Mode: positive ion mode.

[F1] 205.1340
+++ [above 50% of base peak]: [188.1071 [C12H14NO+ (NH3 lost)] 205.1342 [C12H17N2O+ precursor]]
++ [10-50%]: [188.0344]
+ [below 10%]: [60.0447 116.0527 121.0284 123.0806 135.0807 136.1123 [C9H14N+ (C3H3NO lost)] 145.0649 [C10H9O+ (C2H8N2 lost)] 147.0440 149.0231 151.0758 159.0810 163.0754 170.0969 187.0754 189.1107]
What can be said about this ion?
Ion formula C12H17N2O+; adduct and structure open. RT = 2.0 min

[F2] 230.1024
+++ [above 50% of base peak]: [141.0911 [C8H13O2+ (C2H3NO3 lost)]]
++ [10-50%]: [57.0702 [C4H9+] 100.0394 [C4H6NO2+] 128.0343 [C5H6NO3+] 166.0863 [C9H12NO2+ (CH2O2 + H2O lost)] 184.0970 [C9H14NO3+ (CH2O2 lost)] 194.0813 [C10H12NO3+ (2 H2O lost)] 212.0917 [C10H14NO4+ (H2O lost)]]
+ [below 10%]: [81.0700 [C6H9+] 85.0649 [C5H9O+] 86.0964 [C5H12N+] 95.0856 [C7H11+] 113.0234 [C5H5O3+] 121.0285 [C7H5O2+] 123.0805 [C8H11O+] 149.0599 [C9H9O2+ (CH7NO3 lost)] 151.0753 [C9H11O2+ (CH5NO3 lost)] 169.0862 [C9H13O3+ (CH3NO2 lost)]]
What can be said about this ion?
Ion C10H16NO5+, likely [M+H]+ of C10H15NO5; structure open. RT = 2.0 min

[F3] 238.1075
+++ [above 50% of base peak]: [134.0601 [C8H8NO+] 135.0442 [C8H7O2+] 150.0915 [C9H12NO+ (C3H4O3 lost)] 238.1074 [C12H16NO4+ precursor]]
++ [10-50%]: [60.0447 [C2H6NO+] 84.0808 [C5H10N+] 95.0492 [C6H7O+] 107.0492 [C7H7O+] 121.0285 [C7H5O2+] 133.0649 [C9H9O+] 138.0551 [C7H8NO2+] 152.0706 [C8H10NO2+ (C4H6O2 lost)] 160.0757 [C10H10NO+ (C2H6O3 lost)] 161.0598 [C10H9O2+ (C2H7NO2 lost)] 178.0863 [C10H12NO2+ (C2H4O2 lost)] 179.0704 [C10H11O3+ (C2H5NO lost)] 192.1020 [C11H14NO2+ (CH2O2 lost)] 196.0968 [C10H14NO3+ (C2H2O lost)]]
Best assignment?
Ion formula C12H16NO4+; adduct and structure open. RT = 2.0 min

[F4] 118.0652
+++ [above 50% of base peak]: [91.0543 [C7H7+ (HCN lost)]]
++ [10-50%]: [95.0492 118.0652 [C8H8N+ precursor]]
+ [below 10%]: [53.0390 [C4H5+ (C4H3N lost)] 65.0388 72.0809 105.0448]
Best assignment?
Ion formula C8H8N+; adduct and structure open. RT = 2.0 min

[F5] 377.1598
+++ [above 50% of base peak]: [109.0649 [C7H9O+] 119.0492 [C8H7O+] 137.0598 [C8H9O2+]]
++ [10-50%]: [79.0543 [C6H7+] 81.0699 [C6H9+] 85.0284 [C4H5O2+] 91.0542 [C7H7+] 93.0700 [C7H9+] 95.0492 [C6H7O+] 105.0701 [C8H9+] 107.0492 [C7H7O+] 121.0286 [C7H5O2+] 121.0648 [C8H9O+] 123.0805 [C8H11O+] 161.0597 [C10H9O2+] 179.0700 [C10H11O3+] 181.0863 [C10H13O3+] 377.1604 [C20H25O7+ precursor]]
Annotation?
Ion formula C20H25O7+; adduct and structure open. RT = 2.1 min

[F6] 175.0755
+++ [above 50% of base peak]: [175.0754 [C11H11O2+ precursor]]
++ [10-50%]: [147.0805 [C10H11O+ (CO lost)] 160.0519 [C10H8O2+•]]
+ [below 10%]: [83.0855 87.0441 [C4H7O2+ (C7H4 lost)] 91.0542 [C7H7+ (C4H4O2 lost)] 105.0699 106.9919 111.0805 119.0856 [C9H11+ (C2O2 lost)] 125.0026 129.0700 [C10H9+ (CH2O2 lost)] 130.0652 147.0444 [C9H7O2+ (C2H4 lost)] 148.0843 151.9374 157.0648 [C11H9O+ (H2O lost)] 158.0027]
Which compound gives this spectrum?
Ion formula C11H11O2+; adduct and structure open. May be an in-source fragment. RT = 1.9 min

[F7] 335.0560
+++ [above 50% of base peak]: [287.0349 [C12H13Cl2N2O2+ (CH4O2 lost)] 299.0349 [C13H13Cl2N2O2+ (2 H2O lost)]]
++ [10-50%]: [118.0652 [C8H8N+] 130.0653 [C9H8N+] 178.0420 [C10H9ClN+] 190.0865 [C11H12NO2+] 245.0245 [C10H11Cl2N2O+ (C3H6O3 lost)] 257.0244 [C11H11Cl2N2O+ (C2H6O3 lost)]]
+ [below 10%]: [148.0758 [C9H10NO+] 172.0760 [C11H10NO+] 177.1025 [C10H13N2O+] 221.0127 [C9H11Cl2O2+] 269.0244 [C12H11Cl2N2O+ (CH6O3 lost)] 281.0240 [C13H11Cl2N2O+ (3 H2O lost)] 283.0128 288.0345 291.1810 300.0380]
What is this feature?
Ion C13H17Cl2N2O4+, likely [M+H]+ of C13H16Cl2N2O4; structure open. Likely class: Benzene and substituted derivatives. RT = 1.7 min.
Candidates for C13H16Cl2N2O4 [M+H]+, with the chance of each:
- 44% CC(=O)Nc1ccc(C(O)C(CO)NC(=O)C(Cl)Cl)cc1
- 56% not listed

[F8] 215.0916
+++ [above 50% of base peak]: [155.0703 [C8H11O3+ (C2H4O2 lost)]]
++ [10-50%]: [137.0598 [C8H9O2+ (C2H6O3 lost)] 155.0342 [C7H7O4+ (C3H8O lost)] 172.0969 197.0809 [C10H13O4+ (H2O lost)] 215.0915 [C10H15O5+ precursor]]
+ [below 10%]: [71.0493 [C4H7O+] 81.0336 [C5H5O+] 81.0700 [C6H9+] 83.0492 [C5H7O+] 95.0492 [C6H7O+] 95.0856 [C7H11+] 101.0598 [C5H9O2+] 139.0729 151.0751 [C9H11O2+ (CH2O2 + H2O lost)] 156.0738 168.1019 179.0705 [C10H11O3+ (2 H2O lost)]]
What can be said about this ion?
Ion C10H15O5+, likely [M+H]+ of C10H14O5; structure open. RT = 1.7 min

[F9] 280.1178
+++ [above 50% of base peak]: [56.9651 95.0492 [C6H7O+] 133.0649 [C9H9O+] 161.0597 [C10H9O2+] 176.0706 [C10H10NO2+] 208.0969 [C11H14NO3+ (C3H4O2 lost)]]
++ [10-50%]: [81.0700 [C6H9+] 95.0856 [C7H11+] 105.0700 [C8H9+] 121.0285 [C7H5O2+] 148.0392 [C8H6NO2+] 149.0234 [C8H5O3+] 159.0804 [C11H11O+] 161.0961 [C11H13O+] 187.0756 [C12H11O2+ (C2H7NO3 lost)] 213.0073 235.0280 253.0382]
Identity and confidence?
Ion formula C14H18NO5+; adduct and structure open. RT = 2.0 min.
Candidates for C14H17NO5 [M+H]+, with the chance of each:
- 25% C=C1C(O)C2(C(=O)N1OC)C(=CCC)C=CC(=O)C2O
- 5% CCC=C1C=CC(=O)C(O)C12C(=O)N(OC)C1(C)OC21
- 70% not listed

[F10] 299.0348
+++ [above 50% of base peak]: [299.0348 [C13H13Cl2N2O2+ precursor]]
++ [10-50%]: [130.0652 [C9H8N+] 178.0418 [C10H9ClN+] 252.0690 257.0244 [C11H11Cl2N2O+ (C2H2O lost)]]
+ [below 10%]: [81.0699 [C6H9+] 110.0964 [C7H12N+] 131.0492 [C9H7O+] 143.0731 148.0759 [C9H10NO+] 154.0860 [C8H12NO2+] 172.0757 [C11H10NO+] 206.0637 220.0525 [C12H11ClNO+ (CH2ClNO lost)] 221.0477 [C11H10ClN2O+ (C2H3ClO lost)] 253.0719 258.0065 281.0239 [C13H11Cl2N2O+ (H2O lost)]]
Which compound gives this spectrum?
Ion formula C13H13Cl2N2O2+; adduct and structure open. RT = 1.7 min

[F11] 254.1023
+++ [above 50% of base peak]: [218.0813 [C12H12NO3+ (2 H2O lost)]]
++ [10-50%]: [81.0708 [C6H9+] 95.0856 [C7H11+] 190.0865 [C11H12NO2+ (CH2O2 + H2O lost)] 208.0969 [C11H14NO3+ (CH2O2 lost)] 236.0918 [C12H14NO4+ (H2O lost)] 254.1021 [C12H16NO5+ precursor]]
+ [below 10%]: [57.0709 69.0708 [C5H9+] 83.0856 [C6H11+] 87.0450 [C4H7O2+] 109.1012 [C8H13+] 149.0597 [C9H9O2+] 162.0913 [C10H12NO+ (C2H4O4 lost)] 172.0757 [C11H10NO+ (CH6O4 lost)] 180.1020 [C10H14NO2+ (C2H2O3 lost)] 195.1380 219.0843]
Which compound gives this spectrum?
Ion formula C12H16NO5+; adduct and structure open. RT = 1.9 min.
Candidates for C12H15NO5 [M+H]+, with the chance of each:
- 12% O=Cc1ccc2n1CC1(CC(O)C(O)CO1)OC2
- 88% not listed

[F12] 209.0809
+++ [above 50% of base peak]: [149.0235 [C8H5O3+ (C3H8O lost)] 191.0702 [C11H11O3+ (H2O lost)] 209.0802 [C11H13O4+ precursor]]
++ [10-50%]: [55.0182 [C3H3O+] 95.0855 [C7H11+] 110.0601 121.0648 [C8H9O+ (C3H4O3 lost)] 121.1011 [C9H13+ (C2O4 lost)] 123.0443 [C7H7O2+ (C4H6O2 lost)] 149.0597 [C9H9O2+ (C2H4O2 lost)] 149.0961 151.0390 [C8H7O3+ (C3H6O lost)] 163.0753 [C10H11O2+ (CH2O2 lost)] 165.0911 [C10H13O2+ (CO2 lost)] 167.0703 [C9H11O3+ (C2H2O lost)] 177.0546 [C10H9O3+ (CH4O lost)] 191.1051 192.0643]
Identity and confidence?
Ion formula C11H13O4+; adduct and structure open. RT = 1.9 min

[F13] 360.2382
+++ [above 50% of base peak]: [116.1070 [C6H14NO+] 360.2380 [C18H34NO6+ precursor]]
++ [10-50%]: [76.0757 [C3H10NO+] 123.1169 [C9H15+] 216.1231 [C10H18NO4+]]
+ [below 10%]: [73.0284 [C3H5O2+] 81.0699 [C6H9+] 84.0808 [C5H10N+] 117.1104 129.0913 142.1230 [C8H16NO+] 145.0495 [C6H9O4+] 159.0652 [C7H11O4+] 163.0759 176.0920 [C7H14NO4+] 217.1270 254.0788 271.0821]
Which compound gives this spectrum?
Ion C18H34NO6+, likely [M+H]+ of C18H33NO6; structure open. RT = 2.1 min

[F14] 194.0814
+++ [above 50% of base peak]: [87.0441 [C4H7O2+] 108.0444 [C6H6NO+ (C4H6O2 lost)] 166.0863 [C9H12NO2+ (CO lost)] 177.0547 [C10H9O3+ (NH3 lost)]]
++ [10-50%]: [79.0543 [C6H7+] 89.0597 [C4H9O2+] 107.0492 [C7H7O+ (C3H5NO2 lost)] 111.0441 [C6H7O2+ (C4H5NO lost)] 121.0284 [C7H5O2+ (C3H7NO lost)] 121.0648 [C8H9O+ (C2H3NO2 lost)] 135.0442 [C8H7O2+ (C2H5NO lost)] 136.0758 [C8H10NO+ (C2H2O2 lost)] 138.0662 147.0440 [C9H7O2+ (CH5NO lost)] 148.0756 [C9H10NO+ (CH2O2 lost)] 149.0598 [C9H9O2+ (CH3NO lost)] 165.0890 194.0793 [C10H12NO3+ precursor]]
Best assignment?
Ion formula C10H12NO3+; adduct and structure open. RT = 2.0 min

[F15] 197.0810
+++ [above 50% of base peak]: [95.0492 [C6H7O+] 97.0285 [C5H5O2+]]
++ [10-50%]: [57.0338 [C3H5O+] 79.0543 [C6H7+] 85.0285 [C4H5O2+] 123.0441 [C7H7O2+ (C3H6O2 lost)] 125.0234 [C6H5O3+ (C4H8O lost)] 133.0649 [C9H9O+ (CH2O2 + H2O lost)] 137.0598 [C8H9O2+ (C2H4O2 lost)] 153.0910 [C9H13O2+ (CO2 lost)] 161.0597 [C10H9O2+ (2 H2O lost)] 179.0703 [C10H11O3+ (H2O lost)] 181.0860 197.0810 [C10H13O4+ precursor]]
+ [below 10%]: [81.0335 [C5H5O+] 81.0699 [C6H9+] 142.0500 151.0754 [C9H11O2+ (CH2O2 lost)]]
What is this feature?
Ion formula C10H13O4+; adduct and structure open. RT = 2.0 min

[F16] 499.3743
+++ [above 50% of base peak]: [116.1070 [C6H14NO+] 499.3741 [C27H51N2O6+ precursor]]
++ [10-50%]: [184.1697 [C11H22NO+] 399.2842 [C21H39N2O5+]]
+ [below 10%]: [84.0807 [C5H10N+] 117.1103 123.1168 [C9H15+] 142.1227 [C8H16NO+] 198.1861 [C12H24NO+] 202.1071 [C9H16NO4+] 302.1971 [C15H28NO5+]]
What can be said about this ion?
Ion C27H51N2O6+, likely [M+H]+ of C27H50N2O6; structure open. RT = 1.8 min

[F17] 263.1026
+++ [above 50% of base peak]: [203.0817 [C11H11N2O2+ (C2H4O2 lost)] 245.0925 [C13H13N2O3+ (H2O lost)]]
++ [10-50%]: [91.0543 [C7H7+] 116.0706 [C5H10NO2+] 120.0808 [C8H10N+] 130.0652 [C9H8N+] 175.0868 [C10H11N2O+ (C3H4O3 lost)] 223.0941 245.2265]
+ [below 10%]: [67.0544 [C5H7+] 81.0699 [C6H9+] 95.0856 [C7H11+] 109.1014 151.0150 219.0654 [C12H11O4+ (CH4N2 lost)] 221.0448 246.0950 263.1006 [C13H15N2O4+ precursor]]
What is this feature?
Ion C13H15N2O4+, likely [M+H]+ of C13H14N2O4; structure open. Likely class: Carboxylic acids and derivatives. RT = 1.7 min.
Candidates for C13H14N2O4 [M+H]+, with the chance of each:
- 46% O=C(O)CC1NC(=O)C(Cc2ccccc2)NC1=O
- 54% not listed

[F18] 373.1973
+++ [above 50% of base peak]: [246.1337 [C11H20NO5+] 327.1913 [C16H27N2O5+ (CH2O2 lost)] 345.2018 [C16H29N2O6+ (CO lost)] 373.1967 [C17H29N2O7+ precursor]]
++ [10-50%]: [84.0809 [C5H10N+] 210.1125 [C11H16NO3+] 225.1600 [C12H21N2O2+] 228.1233 [C11H18NO4+] 253.1546 [C13H21N2O3+] 265.1546 [C14H21N2O3+] 316.2116 355.1863 [C17H27N2O6+ (H2O lost)]]
+ [below 10%]: [102.0914 [C5H12NO+] 147.0648 [C6H11O4+] 179.1540 [C11H19N2+] 218.1394 [C10H20NO4+] 328.1952 338.1943]
What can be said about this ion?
Ion formula C17H29N2O7+; adduct and structure open. RT = 2.1 min

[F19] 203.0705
+++ [above 50% of base peak]: [185.0598 [C12H9O2+ (H2O lost)]]
++ [10-50%]: [157.0648 [C11H9O+ (CH2O2 lost)] 203.0703 [C12H11O3+ precursor]]
+ [below 10%]: [121.1012 129.0699 167.1070 185.1159 186.0632]
Best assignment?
Ion formula C12H11O3+; adduct and structure open. RT = 1.9 min

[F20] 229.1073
+++ [above 50% of base peak]: [193.0861 [C11H13O3+ (2 H2O lost)] 211.0967 [C11H15O4+ (H2O lost)]]
++ [10-50%]: [81.0699 [C6H9+] 95.0855 [C7H11+] 111.0441 [C6H7O2+] 125.0234 [C6H5O3+] 125.0598 [C7H9O2+] 129.0546 [C6H9O3+] 137.0963 [C9H13O+ (C2H4O4 lost)] 141.0547 [C7H9O3+ (C4H8O2 lost)] 155.0703 [C8H11O3+ (C3H6O2 lost)] 165.0910 [C10H13O2+ (CH2O2 + H2O lost)] 167.0703 [C9H11O3+ (C2H6O2 lost)] 169.0500 [C8H9O4+ (C3H8O lost)] 183.1018 [C10H15O3+ (CH2O2 lost)] 197.0093 206.0145]
+ [below 10%]: [109.1014 [C8H13+]]
Annotation?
Ion C11H17O5+, likely [M+H]+ of C11H16O5; structure open. Likely class: Pyrans. RT = 1.7 min

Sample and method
Acquired on: Q Exactive
Sample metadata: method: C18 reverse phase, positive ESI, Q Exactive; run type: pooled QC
Project: Chemical and Genetic Fungal Diversity
